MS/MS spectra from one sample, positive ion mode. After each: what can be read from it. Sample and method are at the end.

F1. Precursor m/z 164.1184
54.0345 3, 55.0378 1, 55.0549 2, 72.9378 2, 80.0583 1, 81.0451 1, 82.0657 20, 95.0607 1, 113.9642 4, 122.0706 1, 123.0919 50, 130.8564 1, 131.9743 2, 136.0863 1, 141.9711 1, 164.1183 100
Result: The ion is C9H14N3+. Estimated probability 1.00. Retention 14.4 min.
Peak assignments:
  164.1183 precursor
  123.0919 C7H11N2+ (C2H3N lost)
  82.0657 C5H8N+ (C4H6N2 lost)
  55.0549 C4H7+
  54.0345 C3H4N+

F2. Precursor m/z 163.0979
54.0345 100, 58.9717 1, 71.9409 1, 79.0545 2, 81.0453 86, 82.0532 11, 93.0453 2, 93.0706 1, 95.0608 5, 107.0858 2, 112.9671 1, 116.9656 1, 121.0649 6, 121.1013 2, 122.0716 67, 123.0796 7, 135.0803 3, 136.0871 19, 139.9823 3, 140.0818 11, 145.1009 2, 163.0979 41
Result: The ion is C8H11N4+. Estimated probability 1.00. Retention 14.1 min.
Peak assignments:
  163.0979 precursor
  136.0871 C7H10N3+ (HCN lost)
  122.0716 C6H8N3+ (C2H3N lost)
  95.0608 C5H7N2+ (C3H4N2 lost)
  81.0453 C4H5N2+ (C4H6N2 lost)
  54.0345 C3H4N+

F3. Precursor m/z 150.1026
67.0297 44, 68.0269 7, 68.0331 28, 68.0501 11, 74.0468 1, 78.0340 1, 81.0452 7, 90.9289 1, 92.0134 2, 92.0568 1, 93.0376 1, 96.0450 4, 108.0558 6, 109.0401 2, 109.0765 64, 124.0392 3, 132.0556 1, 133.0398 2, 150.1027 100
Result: The ion is C8H12N3+. Estimated probability 0.98. Retention 14.7 min.
Peak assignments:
  150.1027 precursor
  109.0765 C6H9N2+ (C2H3N lost)
  108.0558 C5H6N3+ (C3H6 lost)
  81.0452 C4H5N2+ (C4H7N lost)
  68.0501 C4H6N+ (C4H6N2 lost)
  67.0297 C3H3N2+ (C5H9N lost)

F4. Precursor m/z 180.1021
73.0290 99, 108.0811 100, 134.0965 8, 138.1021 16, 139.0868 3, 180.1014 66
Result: The ion is C10H14NO2+. Estimated probability 1.00. Retention 13.9 min.
Peak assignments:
  180.1014 precursor
  134.0965 C9H12N+ (CH2O2 lost)
  108.0811 C7H10N+ (C3H4O2 lost)
  73.0290 C3H5O2+

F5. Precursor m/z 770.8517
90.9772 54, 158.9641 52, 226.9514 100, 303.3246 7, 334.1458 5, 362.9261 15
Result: Unknown. Retention 12.6 min.

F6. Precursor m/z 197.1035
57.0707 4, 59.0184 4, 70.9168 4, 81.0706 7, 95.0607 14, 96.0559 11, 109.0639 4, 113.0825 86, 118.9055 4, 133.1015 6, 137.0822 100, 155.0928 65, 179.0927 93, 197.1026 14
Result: Ion C8H13N4O2+, likely [M+H]+ of C8H12N4O2; structure open. Estimated probability 0.99. Retention 14.1 min.
Peak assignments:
  197.1026 precursor
  179.0927 C8H11N4O+ (H2O lost)
  155.0928 C6H11N4O+ (C2H2O lost)
  137.0822 C6H9N4+ (C2H4O2 lost)
  113.0825 C4H9N4+ (C4H4O2 lost)
  96.0559 C4H6N3+
  95.0607 C5H7N2+
  81.0706 C6H9+
  57.0707 C4H9+

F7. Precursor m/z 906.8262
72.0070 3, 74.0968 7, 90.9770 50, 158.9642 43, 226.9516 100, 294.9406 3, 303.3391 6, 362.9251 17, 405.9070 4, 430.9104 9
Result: Unassigned. Retention 13.6 min.

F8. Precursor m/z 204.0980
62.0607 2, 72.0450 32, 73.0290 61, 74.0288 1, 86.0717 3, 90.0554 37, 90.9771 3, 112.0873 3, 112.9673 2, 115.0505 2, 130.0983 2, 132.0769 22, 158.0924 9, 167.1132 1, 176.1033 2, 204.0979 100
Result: Tentative composition C7H14N3O4+. Estimated probability 0.82. Retention 13.9 min.
Peak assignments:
  204.0979 precursor
  158.0924 C6H12N3O2+ (CH2O2 lost)
  132.0769 C4H10N3O2+ (C3H4O2 lost)
  115.0505 C4H7N2O2+ (C3H7NO2 lost)
  112.0873 C5H10N3+ (C2H4O4 lost)
  90.0554 C3H8NO2+
  86.0717 C3H8N3+
  73.0290 C3H5O2+
  72.0450 C3H6NO+

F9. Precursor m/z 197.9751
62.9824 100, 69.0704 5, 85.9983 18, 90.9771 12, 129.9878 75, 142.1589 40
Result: No confident match or formula. Retention 13.2 min.

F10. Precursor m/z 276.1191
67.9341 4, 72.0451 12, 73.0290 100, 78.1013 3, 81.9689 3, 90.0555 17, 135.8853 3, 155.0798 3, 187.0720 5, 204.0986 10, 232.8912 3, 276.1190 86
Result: The ion is C10H18N3O6+. Estimated probability 0.96. Retention 13.8 min.
Peak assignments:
  276.1190 precursor
  204.0986 C7H14N3O4+ (C3H4O2 lost)
  187.0720 C7H11N2O4+ (C3H7NO2 lost)
  90.0555 C3H8NO2+
  73.0290 C3H5O2+
  72.0451 C3H6NO+

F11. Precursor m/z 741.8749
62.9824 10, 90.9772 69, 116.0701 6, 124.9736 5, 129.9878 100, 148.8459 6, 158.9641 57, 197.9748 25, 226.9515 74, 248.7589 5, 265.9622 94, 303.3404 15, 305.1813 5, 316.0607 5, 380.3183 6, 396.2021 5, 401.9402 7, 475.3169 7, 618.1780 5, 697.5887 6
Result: Not annotated. Retention 13.6 min.

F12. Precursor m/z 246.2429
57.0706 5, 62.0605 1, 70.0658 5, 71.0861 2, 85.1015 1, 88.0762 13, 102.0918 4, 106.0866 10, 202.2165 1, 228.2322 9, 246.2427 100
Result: The ion is C14H32NO2+. Estimated probability 1.00. Retention 13.9 min.
Peak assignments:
  246.2427 precursor
  228.2322 C14H30NO+ (H2O lost)
  202.2165 C12H28NO+ (C2H4O lost)
  85.1015 C6H13+
  71.0861 C5H11+
  57.0706 C4H9+

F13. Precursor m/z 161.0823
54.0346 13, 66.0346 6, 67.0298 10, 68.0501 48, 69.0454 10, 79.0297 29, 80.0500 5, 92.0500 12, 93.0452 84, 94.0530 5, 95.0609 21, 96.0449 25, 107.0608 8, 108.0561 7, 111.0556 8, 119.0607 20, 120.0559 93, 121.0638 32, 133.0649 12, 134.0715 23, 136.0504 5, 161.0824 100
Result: The ion is C8H9N4+. Estimated probability 1.00. Retention 14.3 min.
Peak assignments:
  161.0824 precursor
  134.0715 C7H8N3+ (HCN lost)
  133.0649 C7H7N3+•
  121.0638 C6H7N3+•
  120.0559 C6H6N3+ (C2H3N lost)
  119.0607 C7H7N2+ (CH2N2 lost)
  108.0561 C5H6N3+ (C3H3N lost)
  107.0608 C6H7N2+ (C2H2N2 lost)
  95.0609 C5H7N2+ (C3H2N2 lost)
  93.0452 C5H5N2+ (C3H4N2 lost)
  92.0500 C6H6N+ (C2H3N3 lost)
  80.0500 C5H6N+ (C3H3N3 lost)
  79.0297 C4H3N2+ (C4H6N2 lost)
  69.0454 C3H5N2+ (C5H4N2 lost)
  68.0501 C4H6N+ (C4H3N3 lost)
  67.0298 C3H3N2+ (C5H6N2 lost)
  66.0346 C4H4N+ (C4H5N3 lost)
  54.0346 C3H4N+

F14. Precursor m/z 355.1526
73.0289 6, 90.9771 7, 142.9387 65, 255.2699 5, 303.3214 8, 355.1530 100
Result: No annotation. Retention 13.9 min.

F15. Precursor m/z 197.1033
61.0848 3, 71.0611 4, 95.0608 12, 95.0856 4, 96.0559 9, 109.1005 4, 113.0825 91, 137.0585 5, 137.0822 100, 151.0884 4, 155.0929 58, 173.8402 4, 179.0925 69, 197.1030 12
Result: Ion C8H13N4O2+, likely [M+H]+ of C8H12N4O2; structure open. Estimated probability 0.99. Retention 14.6 min.
Peak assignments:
  197.1030 precursor
  179.0925 C8H11N4O+ (H2O lost)
  155.0929 C6H11N4O+ (C2H2O lost)
  137.0822 C6H9N4+ (C2H4O2 lost)
  113.0825 C4H9N4+ (C4H4O2 lost)
  96.0559 C4H6N3+
  95.0608 C5H7N2+
  71.0611 C3H7N2+

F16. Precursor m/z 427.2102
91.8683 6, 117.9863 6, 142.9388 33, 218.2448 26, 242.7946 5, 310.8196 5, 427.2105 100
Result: No confident match or formula. Retention 12.3 min.

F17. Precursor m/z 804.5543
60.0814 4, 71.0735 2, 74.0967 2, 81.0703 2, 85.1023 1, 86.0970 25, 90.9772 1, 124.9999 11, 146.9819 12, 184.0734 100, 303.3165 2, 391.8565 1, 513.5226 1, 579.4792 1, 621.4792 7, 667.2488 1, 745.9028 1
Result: Ion C46H79NO8P+, likely [M+H]+ of C46H78NO8P; structure open. Likely class: Glycerophospholipids. Estimated probability 0.97. Retention 13.3 min.
Peak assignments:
  184.0734 C5H15NO4P+
  124.9999 C2H6O4P+
  86.0970 C5H12N+
  60.0814 C3H10N+

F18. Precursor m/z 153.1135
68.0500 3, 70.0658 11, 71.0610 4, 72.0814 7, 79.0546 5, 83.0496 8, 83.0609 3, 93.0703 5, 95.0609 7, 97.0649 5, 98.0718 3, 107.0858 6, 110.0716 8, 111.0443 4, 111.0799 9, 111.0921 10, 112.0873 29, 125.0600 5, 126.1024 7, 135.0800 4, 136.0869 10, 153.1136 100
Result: The ion is C7H13N4+. Estimated probability 0.99. Retention 14.1 min.
Peak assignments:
  153.1136 precursor
  136.0869 C7H10N3+ (NH3 lost)
  135.0800 C7H9N3+•
  126.1024 C6H12N3+ (HCN lost)
  112.0873 C5H10N3+ (C2H3N lost)
  111.0921 C6H11N2+ (CH2N2 lost)
  110.0716 C5H8N3+ (C2H5N lost)
  98.0718 C4H8N3+ (C3H5N lost)
  95.0609 C5H7N2+ (C2H6N2 lost)
  83.0609 C4H7N2+ (C3H6N2 lost)
  72.0814 C4H10N+ (C3H3N3 lost)
  71.0610 C3H7N2+ (C4H6N2 lost)
  70.0658 C4H8N+ (C3H5N3 lost)
  68.0500 C4H6N+ (C3H7N3 lost)

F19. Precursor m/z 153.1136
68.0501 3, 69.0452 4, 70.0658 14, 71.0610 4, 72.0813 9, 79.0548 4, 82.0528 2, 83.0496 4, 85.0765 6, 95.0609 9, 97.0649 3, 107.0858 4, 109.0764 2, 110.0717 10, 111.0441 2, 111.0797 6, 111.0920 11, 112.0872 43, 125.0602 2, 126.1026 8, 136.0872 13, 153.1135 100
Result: The ion is C7H13N4+. Estimated probability 0.99. Retention 14.5 min.
Peak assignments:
  153.1135 precursor
  136.0872 C7H10N3+ (NH3 lost)
  126.1026 C6H12N3+ (HCN lost)
  112.0872 C5H10N3+ (C2H3N lost)
  111.0920 C6H11N2+ (CH2N2 lost)
  110.0717 C5H8N3+ (C2H5N lost)
  109.0764 C6H9N2+ (CH4N2 lost)
  95.0609 C5H7N2+ (C2H6N2 lost)
  85.0765 C4H9N2+ (C3H4N2 lost)
  72.0813 C4H10N+ (C3H3N3 lost)
  71.0610 C3H7N2+ (C4H6N2 lost)
  70.0658 C4H8N+ (C3H5N3 lost)
  69.0452 C3H5N2+ (C4H8N2 lost)
  68.0501 C4H6N+ (C3H7N3 lost)

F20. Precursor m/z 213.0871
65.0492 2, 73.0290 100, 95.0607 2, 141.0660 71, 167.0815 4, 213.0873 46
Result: The ion is C9H13N2O4+. Estimated probability 0.99. Retention 13.9 min.
Peak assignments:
  213.0873 precursor
  141.0660 C6H9N2O2+ (C3H4O2 lost)
  73.0290 C3H5O2+

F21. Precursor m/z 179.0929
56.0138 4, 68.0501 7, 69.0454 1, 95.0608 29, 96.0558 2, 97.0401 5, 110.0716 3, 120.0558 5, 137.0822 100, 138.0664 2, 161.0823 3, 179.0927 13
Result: The ion is C8H11N4O+. Estimated probability 1.00. Retention 14.1 min.
Peak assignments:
  179.0927 precursor
  137.0822 C6H9N4+ (C2H2O lost)
  120.0558 C6H6N3+ (C2H5NO lost)
  97.0401 C4H5N2O+ (C4H6N2 lost)
  95.0608 C5H7N2+ (C3H4N2O lost)
  68.0501 C4H6N+

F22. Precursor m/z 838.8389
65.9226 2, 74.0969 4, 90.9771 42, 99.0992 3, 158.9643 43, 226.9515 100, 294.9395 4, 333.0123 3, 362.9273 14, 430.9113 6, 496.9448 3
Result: No annotation. Retention 13.3 min.

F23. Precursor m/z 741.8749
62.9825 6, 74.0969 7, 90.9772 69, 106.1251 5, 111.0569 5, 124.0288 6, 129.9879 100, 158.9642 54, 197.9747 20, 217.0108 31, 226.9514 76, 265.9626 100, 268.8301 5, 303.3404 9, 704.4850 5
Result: No annotation. Retention 13.8 min.

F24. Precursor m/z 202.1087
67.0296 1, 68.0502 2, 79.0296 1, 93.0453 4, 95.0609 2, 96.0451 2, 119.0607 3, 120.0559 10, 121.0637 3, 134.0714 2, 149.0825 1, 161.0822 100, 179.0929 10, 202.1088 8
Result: The ion is C10H12N5+. Estimated probability 0.99. Retention 14.6 min.
Peak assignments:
  202.1088 precursor
  161.0822 C8H9N4+ (C2H3N lost)
  120.0559 C6H6N3+ (C4H6N2 lost)
  93.0453 C5H5N2+

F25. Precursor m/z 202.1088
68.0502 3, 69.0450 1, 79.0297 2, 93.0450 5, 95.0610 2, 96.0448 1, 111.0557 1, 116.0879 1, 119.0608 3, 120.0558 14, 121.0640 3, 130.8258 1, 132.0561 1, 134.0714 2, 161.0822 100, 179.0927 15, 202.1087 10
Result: The ion is C10H12N5+. Estimated probability 0.99. Retention 14.1 min.
Peak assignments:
  202.1087 precursor
  161.0822 C8H9N4+ (C2H3N lost)
  120.0558 C6H6N3+ (C4H6N2 lost)
  93.0450 C5H5N2+

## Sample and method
Source given for the study: environmental samples
Acquired on: Q Exactive HF
Preparation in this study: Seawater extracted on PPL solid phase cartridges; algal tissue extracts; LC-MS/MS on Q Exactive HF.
Setting: kelp forest site 2
Material: algal tissue extract
Dataset: Non-targeted Metabolomics from Kelp Forest Dissolved Organic Matter
